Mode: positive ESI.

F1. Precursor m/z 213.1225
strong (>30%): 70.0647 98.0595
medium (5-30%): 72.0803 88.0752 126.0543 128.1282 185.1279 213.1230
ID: Ion C10H17N2O3+, likely [M+H]+ of C10H16N2O3; structure open. Likely class: Carboxylic acids and derivatives. Confidence 0.97. Observed at 3.4 min. CE 35.
Assigned peaks: 213.1230: C10H17N2O3+ precursor; 185.1279: C9H17N2O2+ (loss of CO); 126.0543: C6H8NO2+ (loss of C4H9NO); 98.0595: C5H8NO+ (loss of C5H9NO2); 88.0752: C4H10NO+ (loss of C6H7NO2); 72.0803: C4H10N+ (loss of C6H7NO3); 70.0647: C4H8N+ (loss of C6H9NO3)
Chance of each structure for C10H16N2O3 [M+H]+: 2-(morpholine-4-carbonyl)pyrrolidine-1-carbaldehyde, O=CN1CCCC1C(=O)N1CCOCC1 (0.31); not listed (0.69)

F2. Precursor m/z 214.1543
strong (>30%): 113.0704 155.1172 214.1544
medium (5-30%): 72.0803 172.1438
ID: Composition C10H20N3O2+; not identified further. Confidence 1.00. Observed at 3.2 min. CE 35.
Assigned peaks: 214.1544: C10H20N3O2+ precursor; 172.1438: C8H18N3O+ (loss of C2H2O); 155.1172: C8H15N2O+ (loss of C2H5NO); 113.0704: C5H9N2O+ (loss of C5H11NO); 72.0803: C4H10N+ (loss of C6H10N2O2)

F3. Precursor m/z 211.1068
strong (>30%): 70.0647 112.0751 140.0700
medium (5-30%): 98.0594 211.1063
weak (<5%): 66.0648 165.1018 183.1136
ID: Composition C10H15N2O3+; not identified further. Likely class: Carboxylic acids and derivatives. Confidence 0.99. Observed at 3.2 min. CE 35.
Assigned peaks: 211.1063: C10H15N2O3+ precursor; 165.1018: C9H13N2O+ (loss of CH2O2); 140.0700: C7H10NO2+ (loss of C3H5NO); 112.0751: C6H10NO+ (loss of C4H5NO2); 98.0594: C5H8NO+ (loss of C5H7NO2); 70.0647: C4H8N+ (loss of C6H7NO3)
Chance of each structure for C10H16N2O4 [M+H-H2O]+: CC(=O)N1CCCC1C(=O)NC(C)C(=O)O (in silico) (0.15); not listed (0.85)

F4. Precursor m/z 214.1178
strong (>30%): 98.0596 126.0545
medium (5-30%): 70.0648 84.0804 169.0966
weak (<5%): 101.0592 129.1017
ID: Ion C9H16N3O3+, likely [M+H]+ of C9H15N3O3; structure open. Likely class: Carboxylic acids and derivatives. Confidence 0.91. Observed at 3.3 min. CE 35.
Assigned peaks: 169.0966: C8H13N2O2+ (loss of CH3NO); 129.1017: C6H13N2O+ (loss of C3H3NO2); 126.0545: C6H8NO2+ (loss of C3H8N2O); 101.0592: C5H9O2+ (loss of C4H7N3O); 98.0596: C5H8NO+ (loss of C4H8N2O2); 84.0804: C5H10N+ (loss of C4H6N2O3); 70.0648: C4H8N+ (loss of C5H8N2O3)
Chance of each structure for C9H15N3O3 [M+H]+: CC(NC(=O)C1CCCN1C=O)C(N)=O (in silico) (0.13); 2-[[2-(2-oxopyrrolidin-1-yl)acetyl]amino]propanamide, CC(NC(=O)CN1CCCC1=O)C(N)=O (0.08); not listed (0.79)

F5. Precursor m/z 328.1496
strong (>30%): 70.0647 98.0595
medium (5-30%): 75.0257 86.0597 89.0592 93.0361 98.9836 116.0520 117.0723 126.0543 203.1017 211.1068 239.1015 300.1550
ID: Ion C14H22N3O6+, likely [M+H]+ of C14H21N3O6; structure open. Confidence 0.98. Observed at 3.4 min. CE 35.
Assigned peaks: 239.1015: C11H15N2O4+ (loss of C3H7NO2); 211.1068: C10H15N2O3+ (loss of C4H7NO3); 203.1017: C8H15N2O4+ (loss of C6H7NO2); 126.0543: C6H8NO2+; 98.0595: C5H8NO+; 89.0592: C4H9O2+; 86.0597: C4H8NO+; 70.0647: C4H8N+
Chance of each structure for C14H21N3O6 [M+H]+: CC(NC(=O)C1CC(O)CN1C(=O)C1CCCN1C=O)C(=O)O (in silico) (0.22); not listed (0.78)

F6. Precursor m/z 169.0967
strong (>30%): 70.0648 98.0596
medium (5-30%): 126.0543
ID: Composition C8H13N2O2+; not identified further. Confidence 1.00. Observed at 3.3 min. CE 35.
Assigned peaks: 126.0543: C6H8NO2+ (loss of C2H5N); 98.0596: C5H8NO+ (loss of C3H5NO); 70.0648: C4H8N+ (loss of C4H5NO2)

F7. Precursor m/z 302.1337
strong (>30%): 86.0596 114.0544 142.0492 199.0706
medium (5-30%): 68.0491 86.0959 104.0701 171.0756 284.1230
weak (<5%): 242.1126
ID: Composition C12H20N3O6+; not identified further. Likely class: Carboxylic acids and derivatives. Confidence 0.98. Observed at 3.2 min. CE 35.
Assigned peaks: 284.1230: C12H18N3O5+ (loss of H2O); 242.1126: C10H16N3O4+ (loss of C2H4O2); 199.0706: C8H11N2O4+ (loss of C4H9NO2); 171.0756: C7H11N2O3+ (loss of C5H9NO3); 142.0492: C6H8NO3+ (loss of C6H12N2O3); 114.0544: C5H8NO2+ (loss of C7H12N2O4); 104.0701: C4H10NO2+ (loss of C8H10N2O4); 86.0959: C5H12N+; 86.0596: C4H8NO+; 68.0491: C4H6N+

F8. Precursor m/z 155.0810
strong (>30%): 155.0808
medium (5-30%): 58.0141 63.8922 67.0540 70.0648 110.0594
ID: Composition C7H11N2O2+; not identified further. Confidence 0.99. Observed at 3.1 min. CE 35.
Assigned peaks: 155.0808: C7H11N2O2+ precursor; 110.0594: C6H8NO+ (loss of CH3NO); 70.0648: C4H8N+ (loss of C3H3NO2); 67.0540: C5H7+ (loss of C2H4N2O2)

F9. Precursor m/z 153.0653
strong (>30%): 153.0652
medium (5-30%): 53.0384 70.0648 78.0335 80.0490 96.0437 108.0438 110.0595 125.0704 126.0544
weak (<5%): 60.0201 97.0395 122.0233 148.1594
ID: Composition C7H9N2O2+; not identified further. Likely class: Pyridines and derivatives. Confidence 1.00. Observed at 3.2 min. CE 35.
Assigned peaks: 153.0652: C7H9N2O2+ precursor; 126.0544: C6H8NO2+ (loss of HCN); 125.0704: C6H9N2O+ (loss of CO); 122.0233: C6H4NO2+ (loss of CH5N); 110.0595: C6H8NO+ (loss of HNCO); 108.0438: C6H6NO+ (loss of CH3NO); 97.0395: C4H5N2O+ (loss of C3H4O); 96.0437: C5H6NO+ (loss of C2H3NO); 80.0490: C5H6N+ (loss of C2H3NO2); 78.0335: C5H4N+ (loss of C2H5NO2); 70.0648: C4H8N+ (loss of C3HNO2); 53.0384: C4H5+ (loss of C3H4N2O2)

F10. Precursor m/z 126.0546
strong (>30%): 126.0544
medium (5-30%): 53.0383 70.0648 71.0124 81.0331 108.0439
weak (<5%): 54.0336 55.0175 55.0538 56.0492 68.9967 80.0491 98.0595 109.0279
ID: Composition C6H8NO2+; not identified further. May be an in-source fragment. Confidence 1.00. Observed at 3.1 min. CE 35.
Assigned peaks: 126.0544: C6H8NO2+ precursor; 109.0279: C6H5O2+ (loss of NH3); 108.0439: C6H6NO+ (loss of H2O); 98.0595: C5H8NO+ (loss of CO); 81.0331: C5H5O+ (loss of CH3NO); 80.0491: C5H6N+ (loss of CH2O2); 71.0124: C3H3O2+ (loss of C3H5N); 70.0648: C4H8N+ (loss of C2O2); 68.9967: C3HO2+ (loss of C3H7N); 56.0492: C3H6N+ (loss of C3H2O2); 55.0538: C4H7+ (loss of C2HNO2); 55.0175: C3H3O+ (loss of C3H5NO); 54.0336: C3H4N+ (loss of C3H4O2); 53.0383: C4H5+ (loss of C2H3NO2)

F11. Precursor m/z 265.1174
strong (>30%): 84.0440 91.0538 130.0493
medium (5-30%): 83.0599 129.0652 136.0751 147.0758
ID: Level 2: Phenylacetylglutamine | C13H16N2O4 | [M+H]+ | N=C(O)CCC(N=C(O)Cc1ccccc1)C(=O)O. (Organic acids and derivatives > Carboxylic acids and derivatives). Observed at 3.4 min. CE 35.
Assigned peaks: 147.0758: C5H11N2O3+ (loss of C8H6O); 136.0751: C8H10NO+ (loss of C5H7NO3); 130.0493: C5H8NO3+ (loss of C8H9NO); 129.0652: C5H9N2O2+ (loss of C8H8O2); 91.0538: C7H7+ benzyl/tropylium; 84.0440: C4H6NO+ (loss of C9H11NO3); 83.0599: C4H7N2+ (loss of C9H10O4)

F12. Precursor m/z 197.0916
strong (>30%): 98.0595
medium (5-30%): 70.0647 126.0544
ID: Composition C9H13N2O3+; not identified further. Confidence 0.99. Observed at 3.3 min. CE 35.
Assigned peaks: 126.0544: C6H8NO2+ (loss of C3H5NO); 98.0595: C5H8NO+ (loss of C4H5NO2); 70.0647: C4H8N+ (loss of C5H5NO3)
Chance of each structure for C9H14N2O4 [M+H-H2O]+: 2-[[2-(2-oxopyrrolidin-1-yl)acetyl]amino]propanoic acid, CC(NC(=O)CN1CCCC1=O)C(=O)O (0.23); not listed (0.77)

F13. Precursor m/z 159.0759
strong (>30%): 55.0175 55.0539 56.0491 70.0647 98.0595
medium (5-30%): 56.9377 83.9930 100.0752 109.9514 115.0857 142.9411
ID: Composition C6H11N2O3+; not identified further. Confidence 0.99. Observed at 3.2 min. CE 35.
Assigned peaks: 115.0857: C5H11N2O+ (loss of CO2); 100.0752: C5H10NO+ (loss of CHNO2); 98.0595: C5H8NO+ (loss of CH3NO2); 70.0647: C4H8N+ (loss of C2H3NO3); 56.0491: C3H6N+ (loss of C3H5NO3); 55.0539: C4H7+ (loss of C2H4N2O3); 55.0175: C3H3O+ (loss of C3H8N2O2)
Chance of each structure for C6H10N2O3 [M+H]+: (5-oxopyrrolidin-2-yl)methylcarbamic acid, O=C(O)NCC1CCC(=O)N1 (0.08); 3-(2-oxo-1,3-oxazolidin-5-yl)propanamide, NC(=O)CCC1CNC(=O)O1 (0.05); (6-oxopiperidin-3-yl)carbamic acid, O=C(O)NC1CCC(=O)NC1 (0.03); not listed (0.84)

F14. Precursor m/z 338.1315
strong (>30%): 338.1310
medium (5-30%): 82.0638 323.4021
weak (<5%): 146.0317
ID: Ion C13H21N3NaO6+, likely [M+Na]+ of C13H21N3O6; structure open. This ion alone may not settle the call. Confidence 0.90. Observed at 3.3 min. CE 35.
Assigned peaks: 338.1310: C13H21N3NaO6+ precursor; 146.0317: C5H5N3NaO+ (loss of C8H16O5); 82.0638: C5H8N+

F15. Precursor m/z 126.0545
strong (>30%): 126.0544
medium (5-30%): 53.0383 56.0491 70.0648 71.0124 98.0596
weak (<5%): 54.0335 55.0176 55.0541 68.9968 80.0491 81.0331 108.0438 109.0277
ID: Composition C6H8NO2+; not identified further. Confidence 1.00. Observed at 3.3 min. CE 35.
Assigned peaks: 126.0544: C6H8NO2+ precursor; 109.0277: C6H5O2+ (loss of NH3); 108.0438: C6H6NO+ (loss of H2O); 98.0596: C5H8NO+ (loss of CO); 81.0331: C5H5O+ (loss of CH3NO); 80.0491: C5H6N+ (loss of CH2O2); 71.0124: C3H3O2+ (loss of C3H5N); 70.0648: C4H8N+ (loss of C2O2); 68.9968: C3HO2+ (loss of C3H7N); 56.0491: C3H6N+ (loss of C3H2O2); 55.0541: C4H7+ (loss of C2HNO2); 55.0176: C3H3O+ (loss of C3H5NO); 54.0335: C3H4N+ (loss of C3H4O2); 53.0383: C4H5+ (loss of C2H3NO2)

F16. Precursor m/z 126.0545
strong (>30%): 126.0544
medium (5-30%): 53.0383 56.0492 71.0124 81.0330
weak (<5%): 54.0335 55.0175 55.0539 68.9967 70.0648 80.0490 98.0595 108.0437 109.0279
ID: Composition C6H8NO2+; not identified further. Confidence 1.00. Observed at 3.4 min. CE 35.
Assigned peaks: 126.0544: C6H8NO2+ precursor; 109.0279: C6H5O2+ (loss of NH3); 108.0437: C6H6NO+ (loss of H2O); 98.0595: C5H8NO+ (loss of CO); 81.0330: C5H5O+ (loss of CH3NO); 80.0490: C5H6N+ (loss of CH2O2); 71.0124: C3H3O2+ (loss of C3H5N); 70.0648: C4H8N+ (loss of C2O2); 68.9967: C3HO2+ (loss of C3H7N); 56.0492: C3H6N+ (loss of C3H2O2); 55.0539: C4H7+ (loss of C2HNO2); 55.0175: C3H3O+ (loss of C3H5NO); 54.0335: C3H4N+ (loss of C3H4O2); 53.0383: C4H5+ (loss of C2H3NO2)

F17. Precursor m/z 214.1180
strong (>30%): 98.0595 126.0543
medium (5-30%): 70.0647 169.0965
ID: Ion C9H16N3O3+, likely [M+H]+ of C9H15N3O3; structure open. Likely class: Carboxylic acids and derivatives. Confidence 0.91. Observed at 3.3 min. CE 35.
Assigned peaks: 169.0965: C8H13N2O2+ (loss of CH3NO); 126.0543: C6H8NO2+ (loss of C3H8N2O); 98.0595: C5H8NO+ (loss of C4H8N2O2); 70.0647: C4H8N+ (loss of C5H8N2O3)
Chance of each structure for C9H15N3O3 [M+H]+: CC(NC(=O)C1CCCN1C=O)C(N)=O (in silico) (0.13); 2-[[2-(2-oxopyrrolidin-1-yl)acetyl]amino]propanamide, CC(NC(=O)CN1CCCC1=O)C(N)=O (0.08); not listed (0.79)

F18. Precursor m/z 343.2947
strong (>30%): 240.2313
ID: Composition C19H39N2O3+; not identified further. Likely class: Carboxylic acids and derivatives. Confidence 1.00. Observed at 3.3 min. CE 35.
Assigned peaks: 240.2313: C15H30NO+ (loss of C4H9NO2)

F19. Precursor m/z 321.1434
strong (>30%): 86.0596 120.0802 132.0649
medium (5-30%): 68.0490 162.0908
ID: Ion C16H21N2O5+, likely [M+H]+ of C16H20N2O5; structure open. Likely class: Carboxylic acids and derivatives. Confidence 1.00. Observed at 3.4 min. CE 35.
Assigned peaks: 162.0908: C10H12NO+ (loss of C6H9NO4); 132.0649: C5H10NO3+ (loss of C11H11NO2); 120.0802: C8H10N+; 86.0596: C4H8NO+; 68.0490: C4H6N+
Chance of each structure for C16H20N2O5 [M+H]+: CC(=O)NC(Cc1ccccc1)C(=O)N1CC(O)CC1C(=O)O (in silico) (0.23); not listed (0.77)

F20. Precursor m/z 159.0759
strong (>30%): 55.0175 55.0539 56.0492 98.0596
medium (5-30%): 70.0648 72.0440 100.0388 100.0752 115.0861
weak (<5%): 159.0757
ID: Composition C6H11N2O3+; not identified further. Confidence 0.99. Observed at 3.2 min. CE 35.
Assigned peaks: 159.0757: C6H11N2O3+ precursor; 115.0861: C5H11N2O+ (loss of CO2); 100.0752: C5H10NO+ (loss of CHNO2); 100.0388: C4H6NO2+ (loss of C2H5NO); 98.0596: C5H8NO+ (loss of CH3NO2); 72.0440: C3H6NO+ (loss of C3H5NO2); 70.0648: C4H8N+ (loss of C2H3NO3); 56.0492: C3H6N+ (loss of C3H5NO3); 55.0539: C4H7+ (loss of C2H4N2O3); 55.0175: C3H3O+ (loss of C3H8N2O2)
Chance of each structure for C6H10N2O3 [M+H]+: (5-oxopyrrolidin-2-yl)methylcarbamic acid, O=C(O)NCC1CCC(=O)N1 (0.08); 3-(2-oxo-1,3-oxazolidin-5-yl)propanamide, NC(=O)CCC1CNC(=O)O1 (0.05); (6-oxopiperidin-3-yl)carbamic acid, O=C(O)NC1CCC(=O)NC1 (0.03); not listed (0.84)

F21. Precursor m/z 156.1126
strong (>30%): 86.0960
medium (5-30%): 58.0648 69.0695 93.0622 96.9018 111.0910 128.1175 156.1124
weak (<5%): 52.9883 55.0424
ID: Ion C7H14N3O+, likely [M+H]+ of C7H13N3O; structure open. Confidence 0.95. Observed at 3.4 min. CE 35.
Assigned peaks: 156.1124: C7H14N3O+ precursor; 128.1175: C6H14N3+ (loss of CO); 111.0910: C6H11N2+ (loss of CH3NO); 86.0960: C5H12N+ (loss of C2H2N2O); 69.0695: C5H9+ (loss of C2H5N3O); 58.0648: C3H8N+ (loss of C4H6N2O)
Chance of each structure for C7H13N3O [M+H]+: 2-amino-4-butan-2-yl-1,4-dihydroimidazol-5-one, CCC(C)C1N=C(N)NC1=O (0.12); not listed (0.88)

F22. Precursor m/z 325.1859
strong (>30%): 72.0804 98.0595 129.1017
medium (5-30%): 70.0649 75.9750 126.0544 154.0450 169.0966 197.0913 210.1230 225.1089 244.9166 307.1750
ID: Ion C15H25N4O4+, likely [M+H]+ of C15H24N4O4; structure open. Confidence 0.92. Observed at 3.1 min. CE 35.
Assigned peaks: 307.1750: C15H23N4O3+ (loss of H2O); 210.1230: C10H16N3O2+ (loss of C5H9NO2); 197.0913: C9H13N2O3+ (loss of C6H12N2O); 169.0966: C8H13N2O2+ (loss of C7H12N2O2); 129.1017: C6H13N2O+ (loss of C9H12N2O3); 126.0544: C6H8NO2+ (loss of C9H17N3O2); 98.0595: C5H8NO+; 72.0804: C4H10N+; 70.0649: C4H8N+
Chance of each structure for C15H24N4O4 [M+H]+: CC(NC(=O)C1CCCN1C=O)C(=O)NCC(=O)N1CCCC1 (in silico) (0.16); not listed (0.84)

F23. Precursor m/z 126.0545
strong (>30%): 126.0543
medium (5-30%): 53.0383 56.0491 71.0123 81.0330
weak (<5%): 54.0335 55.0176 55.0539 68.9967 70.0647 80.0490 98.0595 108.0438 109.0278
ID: Composition C6H8NO2+; not identified further. Confidence 1.00. Observed at 3.4 min. CE 35.
Assigned peaks: 126.0543: C6H8NO2+ precursor; 109.0278: C6H5O2+ (loss of NH3); 108.0438: C6H6NO+ (loss of H2O); 98.0595: C5H8NO+ (loss of CO); 81.0330: C5H5O+ (loss of CH3NO); 80.0490: C5H6N+ (loss of CH2O2); 71.0123: C3H3O2+ (loss of C3H5N); 70.0647: C4H8N+ (loss of C2O2); 68.9967: C3HO2+ (loss of C3H7N); 56.0491: C3H6N+ (loss of C3H2O2); 55.0539: C4H7+ (loss of C2HNO2); 55.0176: C3H3O+ (loss of C3H5NO); 54.0335: C3H4N+ (loss of C3H4O2); 53.0383: C4H5+ (loss of C2H3NO2)

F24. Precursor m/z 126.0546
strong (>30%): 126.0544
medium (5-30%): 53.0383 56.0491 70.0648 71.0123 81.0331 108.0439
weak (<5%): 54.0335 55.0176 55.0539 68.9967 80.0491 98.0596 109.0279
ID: Composition C6H8NO2+; not identified further. Confidence 1.00. Observed at 3.2 min. CE 35.
Assigned peaks: 126.0544: C6H8NO2+ precursor; 109.0279: C6H5O2+ (loss of NH3); 108.0439: C6H6NO+ (loss of H2O); 98.0596: C5H8NO+ (loss of CO); 81.0331: C5H5O+ (loss of CH3NO); 80.0491: C5H6N+ (loss of CH2O2); 71.0123: C3H3O2+ (loss of C3H5N); 70.0648: C4H8N+ (loss of C2O2); 68.9967: C3HO2+ (loss of C3H7N); 56.0491: C3H6N+ (loss of C3H2O2); 55.0539: C4H7+ (loss of C2HNO2); 55.0176: C3H3O+ (loss of C3H5NO); 54.0335: C3H4N+ (loss of C3H4O2); 53.0383: C4H5+ (loss of C2H3NO2)

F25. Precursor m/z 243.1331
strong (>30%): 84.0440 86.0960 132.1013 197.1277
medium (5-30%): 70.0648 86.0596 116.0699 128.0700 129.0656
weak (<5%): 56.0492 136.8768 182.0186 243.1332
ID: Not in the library, but it fragments like Pyroglutamylvaline (CC(C)C(NC(=O)C1CCC(=O)N1)C(=O)O) offset by +14.0157 = +CH2. Likely C11H18N2O4, observed as [M+H]+. Most simply one more CH2 (methylated form or homolog), position undetermined. The scaffold is a hypothesis. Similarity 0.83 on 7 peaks. Observed at 3.2 min. CE 35.
Assigned peaks: 243.1332: C11H19N2O4+ precursor; 197.1277: C10H17N2O2+ (loss of CH2O2); 132.1013: C6H14NO2+ (loss of C5H5NO2); 129.0656: C5H9N2O2+ (loss of C6H10O2); 116.0699: C5H10NO2+ (loss of C6H9NO2); 86.0960: C5H12N+ (loss of C6H7NO4); 84.0440: C4H6NO+ (loss of C7H13NO3); 70.0648: C4H8N+ (loss of C7H11NO4); 56.0492: C3H6N+ (loss of C8H13NO4)

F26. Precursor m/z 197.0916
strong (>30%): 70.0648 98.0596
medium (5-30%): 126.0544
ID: Composition C9H13N2O3+; not identified further. Confidence 0.99. Observed at 3.2 min. CE 35.
Assigned peaks: 126.0544: C6H8NO2+ (loss of C3H5NO); 98.0596: C5H8NO+ (loss of C4H5NO2); 70.0648: C4H8N+ (loss of C5H5NO3)
Chance of each structure for C9H14N2O4 [M+H-H2O]+: 2-[[2-(2-oxopyrrolidin-1-yl)acetyl]amino]propanoic acid, CC(NC(=O)CN1CCCC1=O)C(=O)O (0.23); not listed (0.77)

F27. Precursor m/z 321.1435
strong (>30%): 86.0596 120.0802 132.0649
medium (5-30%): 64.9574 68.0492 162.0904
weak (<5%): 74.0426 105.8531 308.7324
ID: Ion C16H21N2O5+, likely [M+H]+ of C16H20N2O5; structure open. Likely class: Carboxylic acids and derivatives. Confidence 1.00. Observed at 3.4 min. CE 35.
Assigned peaks: 162.0904: C10H12NO+ (loss of C6H9NO4); 132.0649: C5H10NO3+ (loss of C11H11NO2); 120.0802: C8H10N+; 86.0596: C4H8NO+; 68.0492: C4H6N+
Chance of each structure for C16H20N2O5 [M+H]+: CC(=O)NC(Cc1ccccc1)C(=O)N1CC(O)CC1C(=O)O (in silico) (0.23); not listed (0.77)

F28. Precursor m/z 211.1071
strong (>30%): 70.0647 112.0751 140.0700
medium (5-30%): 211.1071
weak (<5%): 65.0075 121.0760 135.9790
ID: Composition C10H15N2O3+; not identified further. Likely class: Carboxylic acids and derivatives. Confidence 0.99. Observed at 3.3 min. CE 35.
Assigned peaks: 211.1071: C10H15N2O3+ precursor; 140.0700: C7H10NO2+ (loss of C3H5NO); 121.0760: C7H9N2+ (loss of C3H6O3); 112.0751: C6H10NO+ (loss of C4H5NO2); 70.0647: C4H8N+ (loss of C6H7NO3)
Chance of each structure for C10H16N2O4 [M+H-H2O]+: CC(=O)N1CCCC1C(=O)NC(C)C(=O)O (in silico) (0.15); not listed (0.85)

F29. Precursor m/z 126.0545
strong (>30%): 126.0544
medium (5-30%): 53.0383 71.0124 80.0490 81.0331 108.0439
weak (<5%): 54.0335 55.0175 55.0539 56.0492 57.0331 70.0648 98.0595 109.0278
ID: Composition C6H8NO2+; not identified further. May be an in-source fragment. Confidence 1.00. Observed at 3.1 min. CE 35.
Assigned peaks: 126.0544: C6H8NO2+ precursor; 109.0278: C6H5O2+ (loss of NH3); 108.0439: C6H6NO+ (loss of H2O); 98.0595: C5H8NO+ (loss of CO); 81.0331: C5H5O+ (loss of CH3NO); 80.0490: C5H6N+ (loss of CH2O2); 71.0124: C3H3O2+ (loss of C3H5N); 70.0648: C4H8N+ (loss of C2O2); 57.0331: C3H5O+ (loss of C3H3NO); 56.0492: C3H6N+ (loss of C3H2O2); 55.0539: C4H7+ (loss of C2HNO2); 55.0175: C3H3O+ (loss of C3H5NO); 54.0335: C3H4N+ (loss of C3H4O2); 53.0383: C4H5+ (loss of C2H3NO2)

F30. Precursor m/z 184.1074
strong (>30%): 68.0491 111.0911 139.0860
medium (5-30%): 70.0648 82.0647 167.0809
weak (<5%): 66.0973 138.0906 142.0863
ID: Ion C8H14N3O2+, likely [M+H]+ of C8H13N3O2; structure open. Likely class: Carboxylic acids and derivatives. Confidence 0.97. Observed at 3.4 min. CE 35.
Assigned peaks: 167.0809: C8H11N2O2+ (loss of NH3); 142.0863: C7H12NO2+ (loss of CH2N2); 139.0860: C7H11N2O+ (loss of CH3NO); 111.0911: C6H11N2+ (loss of C2H3NO2); 82.0647: C5H8N+ (loss of C3H6N2O2); 70.0648: C4H8N+ (loss of C4H6N2O2); 68.0491: C4H6N+ (loss of C4H8N2O2)

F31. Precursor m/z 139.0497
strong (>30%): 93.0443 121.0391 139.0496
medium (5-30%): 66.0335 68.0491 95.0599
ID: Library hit: Urocanic acid; C6H6N2O2; [M+H]+; O=C(O)C=Cc1cnc[nH]1. Belongs to Azoles. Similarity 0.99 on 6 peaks. Observed at 3.4 min. CE 35.
Assigned peaks: 139.0496: C6H7N2O2+ precursor; 121.0391: C6H5N2O+ (loss of H2O); 95.0599: C5H7N2+ (loss of CO2); 93.0443: C5H5N2+ (loss of CH2O2); 68.0491: C4H6N+ (loss of C2HNO2); 66.0335: C4H4N+ (loss of C2H3NO2)

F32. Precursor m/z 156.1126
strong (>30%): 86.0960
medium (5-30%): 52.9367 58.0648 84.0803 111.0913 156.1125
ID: Ion C7H14N3O+, likely [M+H]+ of C7H13N3O; structure open. Confidence 0.98. Observed at 3.4 min. CE 35.
Assigned peaks: 156.1125: C7H14N3O+ precursor; 111.0913: C6H11N2+ (loss of CH3NO); 86.0960: C5H12N+ (loss of C2H2N2O); 84.0803: C5H10N+ (loss of C2H4N2O); 58.0648: C3H8N+ (loss of C4H6N2O)

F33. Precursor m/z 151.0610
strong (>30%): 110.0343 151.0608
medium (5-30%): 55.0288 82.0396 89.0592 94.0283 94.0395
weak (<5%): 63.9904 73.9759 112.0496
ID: Composition C6H7N4O+; not identified further. Likely class: Imidazopyrimidines. Confidence 1.00. Observed at 3.4 min. CE 35.
Assigned peaks: 151.0608: C6H7N4O+ precursor; 112.0496: C4H6N3O+ (loss of C2HN); 110.0343: C4H4N3O+ (loss of C2H3N); 94.0395: C4H4N3+ (loss of C2H3NO); 94.0283: C5H4NO+ (loss of CH3N3); 82.0396: C3H4N3+ (loss of C3H3NO); 55.0288: C2H3N2+ (loss of C4H4N2O)

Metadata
Organism or sample type: Homo sapiens
Acquired on: Obitrap ID-X Tribrid
Sample metadata: method: HILIC, positive ESI, metabolomics; decomposition stage: Fresh; material: tibial bone; time: 2-10 days (fresh, pre-placement); clinical group: deceased body donor
Title: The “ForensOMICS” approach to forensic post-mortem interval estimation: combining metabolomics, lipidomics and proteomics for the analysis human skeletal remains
